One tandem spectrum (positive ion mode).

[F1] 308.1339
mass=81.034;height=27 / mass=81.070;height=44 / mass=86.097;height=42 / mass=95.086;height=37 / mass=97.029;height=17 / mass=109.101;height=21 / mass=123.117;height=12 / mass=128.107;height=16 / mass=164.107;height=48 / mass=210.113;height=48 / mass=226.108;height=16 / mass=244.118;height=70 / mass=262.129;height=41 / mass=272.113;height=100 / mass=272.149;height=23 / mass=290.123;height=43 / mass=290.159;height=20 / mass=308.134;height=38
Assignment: Ion formula probably C12H22NO8+. RT 359 s.
Peak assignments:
  308.134: precursor
  290.123: C12H20NO7+ (H2O lost)
  272.113: C12H18NO6+ (2 H2O lost)
  262.129: C11H20NO6+ (CH2O2 lost)
  244.118: C11H18NO5+ (CH2O2 + H2O lost)
  226.108: C11H16NO4+ (CH6O4 lost)
  210.113: C11H16NO3+ (CH6O5 lost)
  164.107: C10H14NO+
  128.107: C7H14NO+
  123.117: C9H15+
  109.101: C8H13+
  97.029: C5H5O2+
  95.086: C7H11+
  86.097: C5H12N+
  81.070: C6H9+
  81.034: C5H5O+

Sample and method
Organism listed for the study: Solanum lycopersicum
MS platform: Q Exactive
Preparation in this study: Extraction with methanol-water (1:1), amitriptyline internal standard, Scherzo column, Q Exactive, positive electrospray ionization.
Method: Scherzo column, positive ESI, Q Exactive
Extract: methanol-water (1:1)
Project: Tomato Endophyte Positive Mode
